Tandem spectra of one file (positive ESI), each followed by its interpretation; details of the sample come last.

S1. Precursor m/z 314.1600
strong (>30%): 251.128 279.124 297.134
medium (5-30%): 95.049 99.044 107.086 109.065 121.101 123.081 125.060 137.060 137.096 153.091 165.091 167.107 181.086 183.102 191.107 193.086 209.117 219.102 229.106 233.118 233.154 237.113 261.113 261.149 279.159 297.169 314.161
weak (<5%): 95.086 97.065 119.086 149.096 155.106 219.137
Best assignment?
C15H24NO6+; most likely C15H20O6 as [M+NH4]+. No structure assigned. Estimated probability 0.99. Eluted at 6.8 min.
Peak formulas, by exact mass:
314.161 = C15H24NO6+ (precursor)
297.134 = C15H21O6+ (loss of NH3)
279.124 = C15H19O5+ (loss of H2O + NH3)
261.113 = C15H17O4+ (loss of 2 H2O + NH3)
251.128 = C14H19O4+ (loss of CH5NO2)
237.113 = C13H17O4+ (loss of C2H7NO2)
233.118 = C14H17O3+ (loss of CH7NO3)
229.106 = C11H17O5+ (loss of C4H7NO)
219.137 = C14H19O2+ (loss of CH5NO4)
219.102 = C13H15O3+ (loss of C2H9NO3)
209.117 = C12H17O3+ (loss of C3H7NO3)
193.086 = C11H13O3+ (loss of C4H11NO3)
191.107 = C12H15O2+ (loss of C3H9NO4)
183.102 = C10H15O3+ (loss of C5H9NO3)
181.086 = C10H13O3+ (loss of C5H11NO3)
167.107 = C10H15O2+ (loss of C5H9NO4)
165.091 = C10H13O2+ (loss of C5H11NO4)
155.106 = C9H15O2+ (loss of C6H9NO4)
153.091 = C9H13O2+ (loss of C6H11NO4)
149.096 = C10H13O+ (loss of C5H11NO5)
137.096 = C9H13O+ (loss of C6H11NO5)
137.060 = C8H9O2+ (loss of C7H15NO4)
125.060 = C7H9O2+ (loss of C8H15NO4)
123.081 = C8H11O+ (loss of C7H13NO5)
119.086 = C9H11+ (loss of C6H13NO6)
109.065 = C7H9O+
107.086 = C8H11+
99.044 = C5H7O2+
97.065 = C6H9O+
95.086 = C7H11+
95.049 = C6H7O+

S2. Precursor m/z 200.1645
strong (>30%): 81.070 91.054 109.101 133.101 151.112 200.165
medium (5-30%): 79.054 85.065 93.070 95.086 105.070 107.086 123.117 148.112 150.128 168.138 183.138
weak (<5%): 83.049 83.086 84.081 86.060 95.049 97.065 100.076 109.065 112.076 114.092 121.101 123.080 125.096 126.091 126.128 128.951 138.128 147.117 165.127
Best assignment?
Composition C11H22NO2+; not identified further. Estimated probability 1.00. Eluted at 6.8 min.
Peak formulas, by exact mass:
200.165 = C11H22NO2+ (precursor)
183.138 = C11H19O2+ (loss of NH3)
168.138 = C10H18NO+ (loss of CH4O)
151.112 = C10H15O+ (loss of CH7NO)
150.128 = C10H16N+ (loss of CH6O2)
148.112 = C10H14N+ (loss of CH8O2)
138.128 = C9H16N+ (loss of C2H6O2)
133.101 = C10H13+ (loss of CH9NO2)
126.091 = C7H12NO+ (loss of C4H10O)
123.117 = C9H15+ (loss of C2H7NO2)
109.101 = C8H13+ (loss of C3H9NO2)
109.065 = C7H9O+ (loss of C4H13NO)
107.086 = C8H11+ (loss of C3H11NO2)
105.070 = C8H9+ (loss of C3H13NO2)
100.076 = C5H10NO+ (loss of C6H12O)
97.065 = C6H9O+ (loss of C5H13NO)
95.086 = C7H11+ (loss of C4H11NO2)
93.070 = C7H9+ (loss of C4H13NO2)
91.054 = C7H7+ (loss of C4H15NO2)
86.060 = C4H8NO+ (loss of C7H14O)
85.065 = C5H9O+ (loss of C6H13NO)
84.081 = C5H10N+ (loss of C6H12O2)
83.086 = C6H11+ (loss of C5H11NO2)
83.049 = C5H7O+ (loss of C6H15NO)
81.070 = C6H9+ (loss of C5H13NO2)
79.054 = C6H7+ (loss of C5H15NO2)

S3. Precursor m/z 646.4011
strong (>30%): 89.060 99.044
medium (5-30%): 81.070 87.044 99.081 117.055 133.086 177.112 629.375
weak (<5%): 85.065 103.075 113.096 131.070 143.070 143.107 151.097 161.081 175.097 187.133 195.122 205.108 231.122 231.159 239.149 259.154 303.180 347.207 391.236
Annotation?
C29H60NO14+; most likely C29H56O14 as [M+NH4]+. No structure assigned. Estimated probability 0.99. Eluted at 6.8 min.
Peak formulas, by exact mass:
629.375 = C29H57O14+ (loss of NH3)
177.112 = C8H17O4+
143.107 = C8H15O2+
133.086 = C6H13O3+
117.055 = C5H9O3+
99.081 = C6H11O+
99.044 = C5H7O2+
89.060 = C4H9O2+
87.044 = C4H7O2+
81.070 = C6H9+
Candidates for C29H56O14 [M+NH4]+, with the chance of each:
0.21 C#CCOCCOCCOCCOCCOCCOCCOCCOCCOCCOCCOCCOCCOCCO
0.79 none of these

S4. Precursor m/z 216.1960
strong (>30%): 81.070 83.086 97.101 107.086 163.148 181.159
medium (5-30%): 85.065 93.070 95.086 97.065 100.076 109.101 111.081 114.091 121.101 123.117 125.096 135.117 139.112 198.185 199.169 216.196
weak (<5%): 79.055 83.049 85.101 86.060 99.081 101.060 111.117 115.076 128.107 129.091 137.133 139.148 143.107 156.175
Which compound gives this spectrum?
Composition C12H26NO2+; not identified further. Estimated probability 1.00. Eluted at 6.8 min.
Peak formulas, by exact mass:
216.196 = C12H26NO2+ (precursor)
199.169 = C12H23O2+ (loss of NH3)
198.185 = C12H24NO+ (loss of H2O)
181.159 = C12H21O+ (loss of H2O + NH3)
163.148 = C12H19+ (loss of 2 H2O + NH3)
139.112 = C9H15O+ (loss of C3H11NO)
135.117 = C10H15+ (loss of C2H11NO2)
123.117 = C9H15+ (loss of C3H11NO2)
115.076 = C6H11O2+ (loss of C6H15N)
114.091 = C6H12NO+ (loss of C6H14O)
111.081 = C7H11O+ (loss of C5H15NO)
109.101 = C8H13+ (loss of C4H13NO2)
107.086 = C8H11+ (loss of C4H15NO2)
100.076 = C5H10NO+ (loss of C7H16O)
97.101 = C7H13+ (loss of C5H13NO2)
97.065 = C6H9O+ (loss of C6H17NO)
95.086 = C7H11+ (loss of C5H15NO2)
93.070 = C7H9+ (loss of C5H17NO2)
85.065 = C5H9O+ (loss of C7H17NO)
83.086 = C6H11+ (loss of C6H15NO2)
81.070 = C6H9+ (loss of C6H17NO2)
79.055 = C6H7+ (loss of C6H19NO2)

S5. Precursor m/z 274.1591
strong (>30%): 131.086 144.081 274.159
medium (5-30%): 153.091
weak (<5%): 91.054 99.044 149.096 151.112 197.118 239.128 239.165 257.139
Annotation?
C20H20N+; most likely C20H19N as [M+H]+. No structure assigned. Estimated probability 0.95. Eluted at 6.8 min.
Peak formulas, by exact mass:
274.159 = C20H20N+ (precursor)
144.081 = C10H10N+ (loss of C10H10)
131.086 = C10H11+ (loss of C10H9N)

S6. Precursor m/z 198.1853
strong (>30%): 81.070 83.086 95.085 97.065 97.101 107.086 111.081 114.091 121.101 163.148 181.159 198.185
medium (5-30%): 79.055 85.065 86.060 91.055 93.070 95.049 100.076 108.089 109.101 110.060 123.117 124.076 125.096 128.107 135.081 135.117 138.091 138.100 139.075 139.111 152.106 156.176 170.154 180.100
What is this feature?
Composition C12H24NO+; not identified further. Estimated probability 1.00. Eluted at 6.9 min.
Peak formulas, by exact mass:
198.185 = C12H24NO+ (precursor)
181.159 = C12H21O+ (loss of NH3)
170.154 = C10H20NO+ (loss of C2H4)
163.148 = C12H19+ (loss of H2O + NH3)
139.111 = C9H15O+ (loss of C3H9N)
135.117 = C10H15+ (loss of C2H9NO)
128.107 = C7H14NO+ (loss of C5H10)
125.096 = C8H13O+ (loss of C4H11N)
123.117 = C9H15+ (loss of C3H9NO)
114.091 = C6H12NO+ (loss of C6H12)
111.081 = C7H11O+ (loss of C5H13N)
109.101 = C8H13+ (loss of C4H11NO)
107.086 = C8H11+ (loss of C4H13NO)
100.076 = C5H10NO+ (loss of C7H14)
97.101 = C7H13+ (loss of C5H11NO)
97.065 = C6H9O+ (loss of C6H15N)
95.085 = C7H11+ (loss of C5H13NO)
95.049 = C6H7O+ (loss of C6H17N)
93.070 = C7H9+ (loss of C5H15NO)
91.055 = C7H7+ (loss of C5H17NO)
86.060 = C4H8NO+ (loss of C8H16)
85.065 = C5H9O+ (loss of C7H15N)
83.086 = C6H11+ (loss of C6H13NO)
81.070 = C6H9+ (loss of C6H15NO)
79.055 = C6H7+ (loss of C6H17NO)

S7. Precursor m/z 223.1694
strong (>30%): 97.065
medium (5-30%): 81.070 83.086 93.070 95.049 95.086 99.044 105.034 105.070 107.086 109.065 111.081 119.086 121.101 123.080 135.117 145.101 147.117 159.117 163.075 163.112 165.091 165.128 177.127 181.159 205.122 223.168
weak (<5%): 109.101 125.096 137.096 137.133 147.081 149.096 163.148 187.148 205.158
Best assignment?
C14H23O2+; most likely C14H22O2 as [M+H]+. No structure assigned. Estimated probability 0.92. Eluted at 6.9 min.
Peak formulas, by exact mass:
223.168 = C14H23O2+ (precursor)
187.148 = C14H19+ (loss of 2 H2O)
181.159 = C12H21O+ (loss of C2H2O)
177.127 = C12H17O+ (loss of C2H6O)
165.128 = C11H17O+ (loss of C3H6O)
165.091 = C10H13O2+ (loss of C4H10)
163.148 = C12H19+ (loss of C2H4O2)
163.112 = C11H15O+ (loss of C3H8O)
159.117 = C12H15+ (loss of C2H8O2)
147.117 = C11H15+ (loss of C3H8O2)
145.101 = C11H13+ (loss of C3H10O2)
135.117 = C10H15+ (loss of C4H8O2)
123.080 = C8H11O+ (loss of C6H12O)
119.086 = C9H11+ (loss of C5H12O2)
111.081 = C7H11O+ (loss of C7H12O)
109.101 = C8H13+ (loss of C6H10O2)
109.065 = C7H9O+ (loss of C7H14O)
107.086 = C8H11+ (loss of C6H12O2)
105.070 = C8H9+ (loss of C6H14O2)
105.034 = C7H5O+ (loss of C7H18O)
99.044 = C5H7O2+ (loss of C9H16)
97.065 = C6H9O+ (loss of C8H14O)
95.086 = C7H11+ (loss of C7H12O2)
95.049 = C6H7O+ (loss of C8H16O)
93.070 = C7H9+ (loss of C7H14O2)
83.086 = C6H11+ (loss of C8H12O2)
81.070 = C6H9+ (loss of C8H14O2)

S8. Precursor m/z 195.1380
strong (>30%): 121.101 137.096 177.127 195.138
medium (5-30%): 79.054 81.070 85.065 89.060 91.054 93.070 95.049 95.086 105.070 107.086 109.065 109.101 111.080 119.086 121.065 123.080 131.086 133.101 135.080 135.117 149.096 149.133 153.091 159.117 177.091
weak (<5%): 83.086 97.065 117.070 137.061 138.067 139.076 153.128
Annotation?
Composition C12H19O2+; not identified further. Estimated probability 1.00. Eluted at 6.9 min.
Peak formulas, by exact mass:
195.138 = C12H19O2+ (precursor)
177.127 = C12H17O+ (loss of H2O)
159.117 = C12H15+ (loss of 2 H2O)
153.091 = C9H13O2+ (loss of C3H6)
149.133 = C11H17+ (loss of CH2O2)
149.096 = C10H13O+ (loss of C2H6O)
137.096 = C9H13O+ (loss of C3H6O)
135.117 = C10H15+ (loss of C2H4O2)
135.080 = C9H11O+ (loss of C3H8O)
133.101 = C10H13+ (loss of C2H6O2)
131.086 = C10H11+ (loss of C2H8O2)
123.080 = C8H11O+ (loss of C4H8O)
121.065 = C8H9O+ (loss of C4H10O)
119.086 = C9H11+ (loss of C3H8O2)
111.080 = C7H11O+ (loss of C5H8O)
109.101 = C8H13+ (loss of C4H6O2)
109.065 = C7H9O+ (loss of C5H10O)
107.086 = C8H11+ (loss of C4H8O2)
105.070 = C8H9+ (loss of C4H10O2)
97.065 = C6H9O+ (loss of C6H10O)
95.086 = C7H11+ (loss of C5H8O2)
95.049 = C6H7O+ (loss of C6H12O)
93.070 = C7H9+ (loss of C5H10O2)
91.054 = C7H7+ (loss of C5H12O2)
85.065 = C5H9O+ (loss of C7H10O)
81.070 = C6H9+ (loss of C6H10O2)
79.054 = C6H7+ (loss of C6H12O2)

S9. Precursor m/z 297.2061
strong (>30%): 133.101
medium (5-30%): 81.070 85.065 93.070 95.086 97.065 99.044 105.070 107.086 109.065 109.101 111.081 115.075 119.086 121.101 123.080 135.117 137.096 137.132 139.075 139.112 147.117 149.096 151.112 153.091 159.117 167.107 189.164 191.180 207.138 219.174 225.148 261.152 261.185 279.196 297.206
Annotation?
Composition C17H29O4+; not identified further. Estimated probability 0.99. Eluted at 6.9 min.
Peak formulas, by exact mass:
297.206 = C17H29O4+ (precursor)
279.196 = C17H27O3+ (loss of H2O)
261.185 = C17H25O2+ (loss of 2 H2O)
225.148 = C13H21O3+ (loss of C4H8O)
219.174 = C15H23O+ (loss of C2H6O3)
207.138 = C13H19O2+ (loss of C4H10O2)
191.180 = C14H23+ (loss of C3H6O4)
189.164 = C14H21+ (loss of C3H8O4)
167.107 = C10H15O2+ (loss of C7H14O2)
159.117 = C12H15+ (loss of C5H14O4)
153.091 = C9H13O2+ (loss of C8H16O2)
151.112 = C10H15O+ (loss of C7H14O3)
149.096 = C10H13O+ (loss of C7H16O3)
147.117 = C11H15+ (loss of C6H14O4)
139.112 = C9H15O+ (loss of C8H14O3)
139.075 = C8H11O2+ (loss of C9H18O2)
137.132 = C10H17+ (loss of C7H12O4)
137.096 = C9H13O+ (loss of C8H16O3)
135.117 = C10H15+ (loss of C7H14O4)
133.101 = C10H13+ (loss of C7H16O4)
123.080 = C8H11O+ (loss of C9H18O3)
119.086 = C9H11+ (loss of C8H18O4)
115.075 = C6H11O2+ (loss of C11H18O2)
111.081 = C7H11O+ (loss of C10H18O3)
109.101 = C8H13+ (loss of C9H16O4)
109.065 = C7H9O+ (loss of C10H20O3)
107.086 = C8H11+ (loss of C9H18O4)
105.070 = C8H9+ (loss of C9H20O4)
99.044 = C5H7O2+ (loss of C12H22O2)
97.065 = C6H9O+
95.086 = C7H11+
93.070 = C7H9+
85.065 = C5H9O+
81.070 = C6H9+

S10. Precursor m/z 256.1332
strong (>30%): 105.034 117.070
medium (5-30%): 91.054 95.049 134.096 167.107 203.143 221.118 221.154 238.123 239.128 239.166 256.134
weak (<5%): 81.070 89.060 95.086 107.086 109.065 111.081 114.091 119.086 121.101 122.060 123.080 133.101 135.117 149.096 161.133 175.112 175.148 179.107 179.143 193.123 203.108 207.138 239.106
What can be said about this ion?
Tentative: N-Benzoyl-L-phenylalaninol (C16H17NO2, [M+H]+), O=C(NC(CO)Cc1ccccc1)c1ccccc1, or a close isomer. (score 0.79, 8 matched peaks). Eluted at 6.9 min.
Peak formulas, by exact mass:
256.134 = C16H18NO2+ (precursor)
239.106 = C16H15O2+ (loss of NH3)
238.123 = C16H16NO+ (loss of H2O)
134.096 = C9H12N+ (loss of C7H6O2)
122.060 = C7H8NO+ (loss of C9H10O)
117.070 = C9H9+ (loss of C7H9NO2)
105.034 = C7H5O+ (loss of C9H13NO)
95.049 = C6H7O+ (loss of C10H11NO)
91.054 = C7H7+ (loss of C9H11NO2)

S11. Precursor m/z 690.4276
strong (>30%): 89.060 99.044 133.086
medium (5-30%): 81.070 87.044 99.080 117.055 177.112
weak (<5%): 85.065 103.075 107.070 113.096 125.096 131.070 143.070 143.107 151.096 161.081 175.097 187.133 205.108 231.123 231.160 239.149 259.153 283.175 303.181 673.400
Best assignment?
C31H64NO15+; most likely C31H60O15 as [M+NH4]+. No structure assigned. Estimated probability 0.99. Eluted at 6.9 min.
Peak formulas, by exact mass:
177.112 = C8H17O4+
133.086 = C6H13O3+
117.055 = C5H9O3+
99.080 = C6H11O+
99.044 = C5H7O2+
89.060 = C4H9O2+
87.044 = C4H7O2+
81.070 = C6H9+
Candidates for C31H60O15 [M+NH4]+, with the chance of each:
0.19 C#CCOCCOCCOCCOCCOCCOCCOCCOCCOCCOCCOCCOCCOCCOCCO
0.06 C=CC(=O)OCCOCCOCCOCCOCCOCCOCCOCCOCCOCCOCCOCCOCCOCC
0.75 none of these

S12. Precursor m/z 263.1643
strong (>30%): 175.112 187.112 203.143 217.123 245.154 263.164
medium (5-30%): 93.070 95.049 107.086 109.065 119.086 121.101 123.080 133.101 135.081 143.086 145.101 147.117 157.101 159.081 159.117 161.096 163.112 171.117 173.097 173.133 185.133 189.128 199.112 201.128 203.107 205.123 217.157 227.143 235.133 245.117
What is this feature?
Composition C16H23O3+; not identified further. Estimated probability 1.00. Eluted at 6.9 min.
Peak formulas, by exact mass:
263.164 = C16H23O3+ (precursor)
245.154 = C16H21O2+ (loss of H2O)
235.133 = C14H19O3+ (loss of C2H4)
227.143 = C16H19O+ (loss of 2 H2O)
217.123 = C14H17O2+ (loss of C2H6O)
205.123 = C13H17O2+ (loss of C3H6O)
203.143 = C14H19O+ (loss of C2H4O2)
203.107 = C13H15O2+ (loss of C3H8O)
201.128 = C14H17O+ (loss of C2H6O2)
199.112 = C14H15O+ (loss of C2H8O2)
189.128 = C13H17O+ (loss of C3H6O2)
187.112 = C13H15O+ (loss of C3H8O2)
185.133 = C14H17+ (loss of C2H6O3)
175.112 = C12H15O+ (loss of C4H8O2)
173.133 = C13H17+ (loss of C3H6O3)
173.097 = C12H13O+ (loss of C4H10O2)
171.117 = C13H15+ (loss of C3H8O3)
163.112 = C11H15O+ (loss of C5H8O2)
161.096 = C11H13O+ (loss of C5H10O2)
159.117 = C12H15+ (loss of C4H8O3)
159.081 = C11H11O+ (loss of C5H12O2)
157.101 = C12H13+ (loss of C4H10O3)
147.117 = C11H15+ (loss of C5H8O3)
145.101 = C11H13+ (loss of C5H10O3)
143.086 = C11H11+ (loss of C5H12O3)
135.081 = C9H11O+ (loss of C7H12O2)
133.101 = C10H13+ (loss of C6H10O3)
123.080 = C8H11O+ (loss of C8H12O2)
119.086 = C9H11+ (loss of C7H12O3)
109.065 = C7H9O+ (loss of C9H14O2)
107.086 = C8H11+ (loss of C8H12O3)
95.049 = C6H7O+ (loss of C10H16O2)
93.070 = C7H9+ (loss of C9H14O3)

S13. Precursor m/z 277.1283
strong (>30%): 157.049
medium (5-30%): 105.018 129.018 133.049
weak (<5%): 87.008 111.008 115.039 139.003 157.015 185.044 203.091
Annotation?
[M+H]+ of Triethyl citrate (C12H20O7); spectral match. C(C)OC(=O)CC(O)(CC(=O)OCC)C(=O)OCC. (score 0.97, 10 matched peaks). Eluted at 7.0 min.
Peak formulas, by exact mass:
203.091 = C9H15O5+ (loss of C3H6O2)
157.049 = C7H9O4+ (loss of C5H12O3)
133.049 = C5H9O4+ (loss of C7H12O3)
129.018 = C5H5O4+ (loss of C7H16O3)
115.039 = C5H7O3+ (loss of C7H14O4)
111.008 = C5H3O3+ (loss of C7H18O4)
105.018 = C3H5O4+ (loss of C9H16O3)
87.008 = C3H3O3+ (loss of C9H18O4)

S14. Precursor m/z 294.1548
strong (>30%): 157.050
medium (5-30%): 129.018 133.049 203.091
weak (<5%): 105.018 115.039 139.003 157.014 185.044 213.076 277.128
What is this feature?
[M+NH4]+, C12H20O7, CCOC(=O)CC(O)(CC(=O)OCC)C(=O)OCC, Triethyl citrate [level 2]. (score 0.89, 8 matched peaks). Eluted at 7.0 min.
Peak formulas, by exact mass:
203.091 = C9H15O5+ (loss of C3H9NO2)
157.050 = C7H9O4+ (loss of C5H15NO3)
133.049 = C5H9O4+ (loss of C7H15NO3)
129.018 = C5H5O4+ (loss of C7H19NO3)
115.039 = C5H7O3+ (loss of C7H17NO4)
105.018 = C3H5O4+ (loss of C9H19NO3)

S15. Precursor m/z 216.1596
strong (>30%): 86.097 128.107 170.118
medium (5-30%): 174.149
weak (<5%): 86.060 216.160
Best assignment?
Ethyl 3-(N-butylacetamido)propionate, CCCCN(CCC(=O)OCC)C(C)=O; C11H21NO3, [M+H]+. No standard was run. Estimated probability 0.96. Eluted at 7.0 min.
Peak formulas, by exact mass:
216.160 = C11H22NO3+ (precursor)
174.149 = C9H20NO2+ (loss of C2H2O)
170.118 = C9H16NO2+ (loss of C2H6O)
128.107 = C7H14NO+ (piece *CN(CCCC)C(C)=O)
86.097 = C5H12N+ (loss of C6H10O3)
Candidates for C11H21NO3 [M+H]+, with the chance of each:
0.96 Ethyl 3-(N-butylacetamido)propionate, CCCCN(CCC(=O)OCC)C(C)=O
0.04 none of these

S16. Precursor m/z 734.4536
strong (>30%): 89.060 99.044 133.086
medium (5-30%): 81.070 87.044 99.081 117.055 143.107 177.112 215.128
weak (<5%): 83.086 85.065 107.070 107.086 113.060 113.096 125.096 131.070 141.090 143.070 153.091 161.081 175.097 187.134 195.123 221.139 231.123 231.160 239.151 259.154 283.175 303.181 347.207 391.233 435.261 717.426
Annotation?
C33H68NO16+; most likely C33H64O16 as [M+NH4]+. No structure assigned. Estimated probability 0.97. Eluted at 7.0 min.
Peak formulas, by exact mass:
259.154 = C13H23O5+
215.128 = C11H19O4+
177.112 = C8H17O4+
143.107 = C8H15O2+
143.070 = C7H11O3+
133.086 = C6H13O3+
117.055 = C5H9O3+
99.081 = C6H11O+
99.044 = C5H7O2+
89.060 = C4H9O2+
87.044 = C4H7O2+
81.070 = C6H9+

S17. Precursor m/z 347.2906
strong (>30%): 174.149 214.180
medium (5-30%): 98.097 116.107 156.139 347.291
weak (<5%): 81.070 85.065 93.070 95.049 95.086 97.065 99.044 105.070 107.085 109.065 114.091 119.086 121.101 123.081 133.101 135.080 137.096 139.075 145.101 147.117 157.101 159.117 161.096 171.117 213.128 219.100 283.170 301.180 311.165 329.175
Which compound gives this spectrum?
Composition C18H39N2O4+; not identified further. Estimated probability 0.92. Eluted at 7.1 min.
Peak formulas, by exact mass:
347.291 = C18H39N2O4+ (precursor)
214.180 = C12H24NO2+ (loss of C6H15NO2)
174.149 = C9H20NO2+ (loss of C9H19NO2)
156.139 = C9H18NO+ (loss of C9H21NO3)
116.107 = C6H14NO+
98.097 = C6H12N+

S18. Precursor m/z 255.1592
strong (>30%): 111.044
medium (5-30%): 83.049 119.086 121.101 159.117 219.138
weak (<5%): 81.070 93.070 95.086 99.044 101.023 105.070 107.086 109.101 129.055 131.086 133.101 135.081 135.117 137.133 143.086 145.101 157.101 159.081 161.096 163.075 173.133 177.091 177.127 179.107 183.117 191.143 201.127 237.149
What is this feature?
Composition C14H23O4+; not identified further. Estimated probability 1.00. Eluted at 7.1 min.
Peak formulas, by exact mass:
219.138 = C14H19O2+ (loss of 2 H2O)
201.127 = C14H17O+ (loss of 3 H2O)
183.117 = C14H15+ (loss of H8O4)
179.107 = C11H15O2+ (loss of C3H8O2)
161.096 = C11H13O+ (loss of C3H10O3)
159.117 = C12H15+ (loss of C2H8O4)
157.101 = C12H13+ (loss of C2H10O4)
133.101 = C10H13+ (loss of C4H10O4)
129.055 = C6H9O3+ (loss of C8H14O)
119.086 = C9H11+ (loss of C5H12O4)
111.044 = C6H7O2+ (loss of C8H16O2)
109.101 = C8H13+ (loss of C6H10O4)
83.049 = C5H7O+ (loss of C9H16O3)
81.070 = C6H9+ (loss of C8H14O4)

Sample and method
Source given for the study: environmental samples
Mass spectrometer: Q Exactive
Preparation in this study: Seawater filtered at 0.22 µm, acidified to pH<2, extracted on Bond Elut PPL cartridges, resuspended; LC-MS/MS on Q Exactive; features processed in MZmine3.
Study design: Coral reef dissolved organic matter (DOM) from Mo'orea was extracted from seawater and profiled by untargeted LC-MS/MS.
Method: Q Exactive LC-MS/MS, PPL extract
Material: seawater DOM (PPL extract)
Setting: coral reef, Mo'orea
Data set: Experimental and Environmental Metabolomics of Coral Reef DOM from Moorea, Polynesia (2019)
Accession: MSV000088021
